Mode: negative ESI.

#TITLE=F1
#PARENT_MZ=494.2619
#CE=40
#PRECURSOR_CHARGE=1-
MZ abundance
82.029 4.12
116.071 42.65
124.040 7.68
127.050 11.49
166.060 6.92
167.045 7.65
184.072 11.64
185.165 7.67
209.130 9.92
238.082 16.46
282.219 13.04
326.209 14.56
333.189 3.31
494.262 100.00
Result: Ion C23H36N5O7-, likely [M-H]- of C23H37N5O7; structure open. Class: Polypeptides. Retention time: 301 s.
Assigned peaks: 82.029: C4H4NO-; 116.071: C5H10NO2-; 124.040: C6H6NO2-; 127.050: C5H7N2O2-; 166.060: C7H8N3O2-; 167.045: C7H7N2O3-; 185.165: C10H21N2O-; 209.130: C16H17-; 238.082: C10H12N3O4-; 282.219: C20H28N-; 326.209: C21H28NO2- (C2H8N4O5 lost); 494.262: C23H36N5O7- precursor

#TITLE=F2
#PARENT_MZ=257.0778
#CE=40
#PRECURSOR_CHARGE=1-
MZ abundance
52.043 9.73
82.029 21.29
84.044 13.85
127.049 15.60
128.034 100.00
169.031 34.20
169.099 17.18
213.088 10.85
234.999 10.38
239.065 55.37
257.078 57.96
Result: Composition C10H13N2O6-; not identified further. Class: Carboxylic acids and derivatives. Retention time: 299 s.
Assigned peaks: 82.029: C4H4NO- (C6H9NO5 lost); 84.044: C4H6NO- (C6H7NO5 lost); 127.049: C5H7N2O2- (C5H6O4 lost); 128.034: C5H6NO3- (C5H7NO3 lost); 239.065: C10H11N2O5- (H2O lost); 257.078: C10H13N2O6- precursor

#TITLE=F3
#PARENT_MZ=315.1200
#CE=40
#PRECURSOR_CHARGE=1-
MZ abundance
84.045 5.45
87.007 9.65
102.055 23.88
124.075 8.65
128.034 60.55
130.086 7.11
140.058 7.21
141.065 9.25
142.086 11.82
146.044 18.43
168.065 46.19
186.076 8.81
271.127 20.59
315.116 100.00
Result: Composition C13H19N2O7-; not identified further. Class: Carboxylic acids and derivatives. Retention time: 300 s.
Assigned peaks: 84.045: C4H6NO-; 87.007: C3H3O3-; 102.055: C4H8NO2-; 124.075: C7H10NO- (C6H9NO6 lost); 128.034: C5H6NO3- (C8H13NO4 lost); 130.086: C6H12NO2- (C7H7NO5 lost); 141.065: C6H9N2O2- (C7H10O5 lost); 142.086: C7H12NO2- (C6H7NO5 lost); 146.044: C5H8NO4- (C8H11NO3 lost); 168.065: C8H10NO3- (C5H9NO4 lost); 186.076: C8H12NO4- (C5H7NO3 lost); 271.127: C12H19N2O5- (CO2 lost); 315.116: C13H19N2O7- precursor

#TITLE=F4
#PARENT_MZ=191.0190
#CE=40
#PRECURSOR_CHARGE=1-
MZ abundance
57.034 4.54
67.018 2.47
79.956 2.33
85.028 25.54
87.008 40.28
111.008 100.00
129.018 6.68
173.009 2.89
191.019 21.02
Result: C6H8O7, seen as [M-H]-. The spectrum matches Citric acid, O=C(O)CC(O)(CC(=O)O)C(=O)O (MSI level 2). Belongs to Carboxylic acids and derivatives. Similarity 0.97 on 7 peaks. Retention time: 297 s.
Assigned peaks: 57.034: C3H5O- (C3H2O6 lost); 85.028: C4H5O2- (C2H2O5 lost); 87.008: C3H3O3- (C3H4O4 lost); 111.008: C5H3O3- (CH4O4 lost); 129.018: C5H5O4- (CH2O3 lost); 191.019: C6H7O7- precursor

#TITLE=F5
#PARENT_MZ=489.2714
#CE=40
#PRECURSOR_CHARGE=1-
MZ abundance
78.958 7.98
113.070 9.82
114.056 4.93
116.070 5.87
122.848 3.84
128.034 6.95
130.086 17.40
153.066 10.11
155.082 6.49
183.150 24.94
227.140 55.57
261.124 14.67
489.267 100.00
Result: Composition C25H37N4O6-; not identified further. Class: Carboxylic acids and derivatives. Retention time: 300 s.
Assigned peaks: 113.070: C5H9N2O-; 114.056: C5H8NO2-; 116.070: C5H10NO2-; 128.034: C5H6NO3-; 130.086: C6H12NO2-; 153.066: C7H9N2O2-; 155.082: C7H11N2O2-; 183.150: C10H19N2O-; 227.140: C11H19N2O3-; 261.124: C14H17N2O3-; 489.267: C25H37N4O6- precursor

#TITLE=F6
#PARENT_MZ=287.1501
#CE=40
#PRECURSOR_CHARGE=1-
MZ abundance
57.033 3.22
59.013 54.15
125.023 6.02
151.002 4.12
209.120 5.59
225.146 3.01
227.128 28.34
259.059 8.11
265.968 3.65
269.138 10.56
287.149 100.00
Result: Composition C14H23O6-; not identified further. Retention time: 298 s.
Assigned peaks: 57.033: C3H5O-; 59.013: C2H3O2-; 125.023: C6H5O3- (C8H18O3 lost); 225.146: C13H21O3- (CH2O3 lost); 227.128: C12H19O4- (C2H4O2 lost); 269.138: C14H21O5- (H2O lost); 287.149: C14H23O6- precursor

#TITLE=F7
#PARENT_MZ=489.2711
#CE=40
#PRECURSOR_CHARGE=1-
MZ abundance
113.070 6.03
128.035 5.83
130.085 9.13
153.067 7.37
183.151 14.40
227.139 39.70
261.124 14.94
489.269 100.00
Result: Composition C25H37N4O6-; not identified further. Class: Carboxylic acids and derivatives. Retention time: 297 s.
Assigned peaks: 113.070: C5H9N2O-; 128.035: C5H6NO3-; 130.085: C6H12NO2-; 153.067: C7H9N2O2-; 227.139: C11H19N2O3-; 261.124: C14H17N2O3-; 489.269: C25H37N4O6- precursor

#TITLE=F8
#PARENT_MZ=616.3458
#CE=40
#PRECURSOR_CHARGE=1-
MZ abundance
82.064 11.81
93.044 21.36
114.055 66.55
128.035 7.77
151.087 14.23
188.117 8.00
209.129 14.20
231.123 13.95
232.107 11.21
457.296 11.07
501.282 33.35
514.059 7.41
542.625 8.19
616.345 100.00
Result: No annotation. Retention time: 298 s.

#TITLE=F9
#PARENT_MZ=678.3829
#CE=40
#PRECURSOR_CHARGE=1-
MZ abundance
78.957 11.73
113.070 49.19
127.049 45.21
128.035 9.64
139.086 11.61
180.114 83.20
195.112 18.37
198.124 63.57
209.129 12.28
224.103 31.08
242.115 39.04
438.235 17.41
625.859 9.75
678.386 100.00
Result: No confident match or formula. Retention time: 298 s.

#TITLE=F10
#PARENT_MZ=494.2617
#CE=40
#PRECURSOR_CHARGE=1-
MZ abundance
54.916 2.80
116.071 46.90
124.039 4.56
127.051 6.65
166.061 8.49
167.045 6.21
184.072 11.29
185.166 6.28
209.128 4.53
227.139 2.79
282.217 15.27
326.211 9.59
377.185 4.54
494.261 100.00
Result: Ion C23H36N5O7-, likely [M-H]- of C23H37N5O7; structure open. Class: Polypeptides. Retention time: 297 s.
Assigned peaks: 116.071: C5H10NO2-; 124.039: C6H6NO2-; 127.051: C5H7N2O2-; 166.061: C7H8N3O2-; 167.045: C7H7N2O3-; 184.072: C7H10N3O3-; 209.128: C11H17N2O2-; 227.139: C11H19N2O3-; 282.217: C15H28N3O2-; 326.211: C21H28NO2- (C2H8N4O5 lost); 494.261: C23H36N5O7- precursor

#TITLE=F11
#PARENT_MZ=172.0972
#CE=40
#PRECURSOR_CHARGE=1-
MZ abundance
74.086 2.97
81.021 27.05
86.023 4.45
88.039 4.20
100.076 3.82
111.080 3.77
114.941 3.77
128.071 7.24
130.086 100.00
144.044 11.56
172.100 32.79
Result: Ion C8H14NO3-, likely [M-H]- of C8H15NO3; structure open. Class: Carboxylic acids and derivatives. Retention time: 301 s.
Assigned peaks: 86.023: C3H4NO2- (C5H10O lost); 88.039: C3H6NO2- (C5H8O lost); 128.071: C6H10NO2- (C2H4O lost); 130.086: C6H12NO2- (C2H2O lost)
Chance of each structure for C8H15NO3 [M-H]-: N-acetyl-l-leucine, CC(=O)NC(CC(C)C)C(=O)O, p=17%; N-Acetyl-allo-isoleucine, CCC(C)C(NC(C)=O)C(=O)O, p=7%; N-acetyl-d-norleucine, CCCCC(NC(C)=O)C(=O)O, p=4%; none of these, p=72%

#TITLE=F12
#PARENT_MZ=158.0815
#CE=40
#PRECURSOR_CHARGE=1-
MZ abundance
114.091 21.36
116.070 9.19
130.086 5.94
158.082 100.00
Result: Composition C7H12NO3-; not identified further. Class: Carboxylic acids and derivatives. Retention time: 300 s.
Assigned peaks: 114.091: C6H12NO- (CO2 lost); 116.070: C5H10NO2- (C2H2O lost); 130.086: C6H12NO2- (CO lost); 158.082: C7H12NO3- precursor

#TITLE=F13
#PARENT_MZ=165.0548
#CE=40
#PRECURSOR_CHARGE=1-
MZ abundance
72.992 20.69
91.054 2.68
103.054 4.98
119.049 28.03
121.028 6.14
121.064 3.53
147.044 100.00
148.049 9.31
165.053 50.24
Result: [M-H]-, C9H10O3, O=C(O)C(O)Cc1ccccc1, 3-phenyllactic acid [level 2] Ambiguous: Tropic acid (O=C(O)C(CO)c1ccccc1) fits too. Compound class: Phenylpropanoic acids. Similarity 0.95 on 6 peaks. Retention time: 297 s.
Assigned peaks: 72.992: C2HO3- (C7H8 lost); 91.054: C7H7- (C2H2O3 lost); 103.054: C8H7- (CH2O3 lost); 119.049: C8H7O- (CH2O2 lost); 147.044: C9H7O2- (H2O lost); 165.053: C9H9O3- precursor

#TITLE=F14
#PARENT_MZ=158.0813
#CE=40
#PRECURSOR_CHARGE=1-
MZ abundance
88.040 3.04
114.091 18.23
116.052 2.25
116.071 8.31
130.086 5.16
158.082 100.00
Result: Composition C7H12NO3-; not identified further. Class: Carboxylic acids and derivatives. Retention time: 297 s.
Assigned peaks: 88.040: C3H6NO2- (C4H6O lost); 114.091: C6H12NO- (CO2 lost); 116.071: C5H10NO2- (C2H2O lost); 130.086: C6H12NO2- (CO lost); 158.082: C7H12NO3- precursor

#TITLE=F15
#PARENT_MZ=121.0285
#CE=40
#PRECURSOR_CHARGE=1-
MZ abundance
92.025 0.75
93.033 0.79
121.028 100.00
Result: Ion C7H5O2-, likely [M-H]- of C7H6O2; structure open. Class: Organooxygen compounds. Retention time: 302 s.
Assigned peaks: 93.033: C6H5O- (CO lost); 121.028: C7H5O2- precursor
Chance of each structure for C7H6O2 [M-H]-: 4-hydroxybenzaldehyde, O=Cc1ccc(O)cc1, p=30%; 3-Hydroxybenzaldehyde, O=Cc1cccc(O)c1, p=21%; 3-(hydroxymethylidene)cyclopenta-1,4-diene-1-carbaldehyde, O=CC1=CC(=CO)C=C1, p=18%; none of these, p=31%

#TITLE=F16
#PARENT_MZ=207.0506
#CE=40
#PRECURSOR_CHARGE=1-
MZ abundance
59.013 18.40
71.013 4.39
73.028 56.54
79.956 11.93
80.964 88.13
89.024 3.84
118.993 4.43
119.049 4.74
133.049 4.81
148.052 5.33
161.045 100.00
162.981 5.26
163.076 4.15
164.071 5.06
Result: Composition C7H11O7-; not identified further. Retention time: 298 s.
Assigned peaks: 59.013: C2H3O2- (C5H8O5 lost); 71.013: C3H3O2- (C4H8O5 lost); 73.028: C3H5O2- (C4H6O5 lost); 133.049: C5H9O4- (C2H2O3 lost); 161.045: C6H9O5- (CH2O2 lost)

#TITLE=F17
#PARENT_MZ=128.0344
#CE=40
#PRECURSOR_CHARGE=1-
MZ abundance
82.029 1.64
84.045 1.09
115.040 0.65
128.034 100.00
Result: Composition C5H6NO3-; not identified further. Retention time: 300 s.
Assigned peaks: 82.029: C4H4NO- (CH2O2 lost); 84.045: C4H6NO- (CO2 lost); 128.034: C5H6NO3- precursor

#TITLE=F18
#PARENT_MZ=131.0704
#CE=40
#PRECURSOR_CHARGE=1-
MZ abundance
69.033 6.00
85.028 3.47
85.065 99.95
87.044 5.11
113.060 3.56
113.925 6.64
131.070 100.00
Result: Composition C6H11O3-; not identified further. Class: Fatty Acyls. Retention time: 299 s.
Assigned peaks: 69.033: C4H5O- (C2H6O2 lost); 85.065: C5H9O- (CH2O2 lost); 87.044: C4H7O2- (C2H4O lost); 131.070: C6H11O3- precursor

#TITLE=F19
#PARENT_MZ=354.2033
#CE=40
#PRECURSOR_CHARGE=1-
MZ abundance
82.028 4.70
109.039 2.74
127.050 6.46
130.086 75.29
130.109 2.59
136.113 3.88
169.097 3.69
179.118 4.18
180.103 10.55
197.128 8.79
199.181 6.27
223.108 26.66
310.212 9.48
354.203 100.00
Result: Composition C17H28N3O5-; not identified further. Retention time: 301 s.
Assigned peaks: 82.028: C4H4NO-; 127.050: C5H7N2O2-; 130.086: C6H12NO2-; 136.113: C9H14N-; 169.097: C8H13N2O2- (C9H15NO3 lost); 179.118: C10H15N2O- (C7H13NO4 lost); 197.128: C10H17N2O2- (C7H11NO3 lost); 199.181: C11H23N2O- (C6H5NO4 lost); 223.108: C11H15N2O3- (C6H13NO2 lost); 310.212: C16H28N3O3- (CO2 lost); 354.203: C17H28N3O5- precursor

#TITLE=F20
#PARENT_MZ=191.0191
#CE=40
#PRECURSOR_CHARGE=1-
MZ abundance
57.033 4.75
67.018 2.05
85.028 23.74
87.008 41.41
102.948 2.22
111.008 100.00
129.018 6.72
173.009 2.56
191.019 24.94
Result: [M-H]-, C6H8O7, OC(=O)C(O)(CC(=O)O)CC(=O)O, Citric acid [level 2]. Compound class: Organic acids and derivatives / Carboxylic acids and derivatives. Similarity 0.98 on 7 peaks. Retention time: 301 s.
Assigned peaks: 57.033: C3H5O- (C3H2O6 lost); 85.028: C4H5O2- (C2H2O5 lost); 87.008: C3H3O3- (C3H4O4 lost); 111.008: C5H3O3- (CH4O4 lost); 129.018: C5H5O4- (CH2O3 lost); 173.009: C6H5O6- (H2O lost); 191.019: C6H7O7- precursor

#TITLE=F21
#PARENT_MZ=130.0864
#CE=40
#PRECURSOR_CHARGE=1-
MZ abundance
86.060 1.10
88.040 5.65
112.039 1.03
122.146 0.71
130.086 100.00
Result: Composition C6H12NO2-; not identified further. Class: Carboxylic acids and derivatives. Retention time: 301 s.
Assigned peaks: 86.060: C4H8NO- (C2H4O lost); 88.040: C3H6NO2- (C3H6 lost); 130.086: C6H12NO2- precursor

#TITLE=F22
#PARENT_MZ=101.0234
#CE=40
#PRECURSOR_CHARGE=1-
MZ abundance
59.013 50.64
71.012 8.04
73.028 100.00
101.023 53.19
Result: Composition C4H5O3-; not identified further. Retention time: 297 s.
Assigned peaks: 59.013: C2H3O2- (C2H2O lost); 71.012: C3H3O2- (CH2O lost); 73.028: C3H5O2- (CO lost); 101.023: C4H5O3- precursor

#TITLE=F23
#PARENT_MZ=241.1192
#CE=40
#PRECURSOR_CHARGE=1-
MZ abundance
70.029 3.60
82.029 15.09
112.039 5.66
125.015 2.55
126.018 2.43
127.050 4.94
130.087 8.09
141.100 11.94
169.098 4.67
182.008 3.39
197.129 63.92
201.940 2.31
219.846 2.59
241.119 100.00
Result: Ion C11H17N2O4-, likely [M-H]- of C11H18N2O4; structure open. Class: Carboxylic acids and derivatives. Retention time: 299 s.
Assigned peaks: 70.029: C3H4NO- (C8H13NO3 lost); 82.029: C4H4NO- (C7H13NO3 lost); 112.039: C5H6NO2- (C6H11NO2 lost); 127.050: C5H7N2O2- (C6H10O2 lost); 130.087: C6H12NO2- (C5H5NO2 lost); 169.098: C8H13N2O2- (C3H4O2 lost); 197.129: C10H17N2O2- (CO2 lost); 241.119: C11H17N2O4- precursor
Chance of each structure for C11H18N2O4 [M-H]-: Pyroglutamylleucine, CC(C)CC(NC(=O)C1CCC(=O)N1)C(=O)O, p=23%; PyroglutamylIsoleucine, CCC(C)C(NC(=O)C1CCC(=O)N1)C(=O)O, p=23%; 2-[(5-oxopyrrolidine-2-carbonyl)amino]hexanoic acid, CCCCC(NC(=O)C1CCC(=O)N1)C(=O)O, p=5%; none of these, p=49%

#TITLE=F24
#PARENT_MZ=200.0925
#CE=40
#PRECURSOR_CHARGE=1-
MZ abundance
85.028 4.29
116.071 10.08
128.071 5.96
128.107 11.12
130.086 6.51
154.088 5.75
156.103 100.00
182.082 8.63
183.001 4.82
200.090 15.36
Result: Composition C9H14NO4-; not identified further. Class: Carboxylic acids and derivatives. Retention time: 299 s.
Assigned peaks: 85.028: C4H5O2- (C5H9NO2 lost); 116.071: C5H10NO2- (C4H4O2 lost); 128.071: C6H10NO2- (C3H4O2 lost); 128.107: C7H14NO- (C2O3 lost); 130.086: C6H12NO2- (C3H2O2 lost); 156.103: C8H14NO2- (CO2 lost); 200.090: C9H14NO4- precursor

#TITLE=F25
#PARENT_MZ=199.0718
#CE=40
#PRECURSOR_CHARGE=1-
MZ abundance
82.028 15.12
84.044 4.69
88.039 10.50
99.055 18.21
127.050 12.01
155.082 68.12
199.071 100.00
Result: Composition C8H11N2O4-; not identified further. Class: Carboxylic acids and derivatives. Retention time: 300 s.
Assigned peaks: 82.028: C4H4NO- (C4H7NO3 lost); 84.044: C4H6NO- (C4H5NO3 lost); 88.039: C3H6NO2- (C5H5NO2 lost); 99.055: C4H7N2O- (C4H4O3 lost); 127.050: C5H7N2O2- (C3H4O2 lost); 155.082: C7H11N2O2- (CO2 lost); 199.071: C8H11N2O4- precursor

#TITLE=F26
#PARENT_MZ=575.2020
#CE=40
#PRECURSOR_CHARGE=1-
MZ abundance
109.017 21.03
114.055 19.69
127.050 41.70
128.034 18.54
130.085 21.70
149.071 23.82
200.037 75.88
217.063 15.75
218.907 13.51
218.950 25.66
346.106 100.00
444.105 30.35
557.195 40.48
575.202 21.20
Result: No confident match or formula. Retention time: 300 s.

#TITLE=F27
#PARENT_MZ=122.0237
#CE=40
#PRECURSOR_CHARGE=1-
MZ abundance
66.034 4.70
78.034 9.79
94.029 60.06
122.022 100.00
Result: Ion C6H4NO2-, likely [M-H]- of C6H5NO2; structure open. Retention time: 299 s.
Assigned peaks: 66.034: C4H4N- (C2O2 lost); 78.034: C5H4N- (CO2 lost); 94.029: C5H4NO- (CO lost); 122.022: C6H4NO2- precursor
Chance of each structure for C6H5NO2 [M-H]-: Isonicotinic acid, O=C(O)c1ccncc1, p=24%; nicotinic acid, O=C(O)c1cccnc1, p=10%; 1,4-dihydrofuro[3,4-b]pyrrol-6-one, O=C1OCc2cc[nH]c21, p=10%; 2-hydroxy-4-iminocyclohexa-2,5-dien-1-one, N=C1C=CC(=O)C(O)=C1, p=6%; 1H-pyrrole-2,5-dicarbaldehyde, O=Cc1ccc(C=O)[nH]1, p=5%; none of these, p=45%

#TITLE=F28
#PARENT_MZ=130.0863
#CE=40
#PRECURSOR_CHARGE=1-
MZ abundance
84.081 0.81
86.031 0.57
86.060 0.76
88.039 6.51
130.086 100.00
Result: Composition C6H12NO2-; not identified further. Class: Carboxylic acids and derivatives. Retention time: 297 s.
Assigned peaks: 84.081: C5H10N- (CH2O2 lost); 86.060: C4H8NO- (C2H4O lost); 88.039: C3H6NO2- (C3H6 lost); 130.086: C6H12NO2- precursor

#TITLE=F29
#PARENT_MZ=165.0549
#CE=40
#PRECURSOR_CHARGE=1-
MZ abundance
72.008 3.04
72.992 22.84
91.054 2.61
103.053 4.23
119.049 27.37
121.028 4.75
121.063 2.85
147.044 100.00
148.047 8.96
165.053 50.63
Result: C9H10O3, seen as [M-H]-. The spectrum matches 3-phenyllactic acid, C(O)(Cc1ccccc1)C(=O)O (MSI level 2). Could also be Tropic acid (O=C(O)C(CO)c1ccccc1). (Phenylpropanoids and polyketides / Phenylpropanoic acids). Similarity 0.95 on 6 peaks. Retention time: 301 s.
Assigned peaks: 72.992: C2HO3- (C7H8 lost); 91.054: C7H7- (C2H2O3 lost); 103.053: C8H7- (CH2O3 lost); 119.049: C8H7O- (CH2O2 lost); 147.044: C9H7O2- (H2O lost); 165.053: C9H9O3- precursor

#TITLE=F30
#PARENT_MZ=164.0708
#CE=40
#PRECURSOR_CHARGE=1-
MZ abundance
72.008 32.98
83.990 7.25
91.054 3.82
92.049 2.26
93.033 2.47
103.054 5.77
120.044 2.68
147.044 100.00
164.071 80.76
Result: Composition C9H10NO2-; not identified further. Class: Carboxylic acids and derivatives. Retention time: 299 s.
Assigned peaks: 72.008: C2H2NO2- (C7H8 lost); 103.054: C8H7- (CH3NO2 lost); 147.044: C9H7O2- (NH3 lost); 164.071: C9H10NO2- precursor
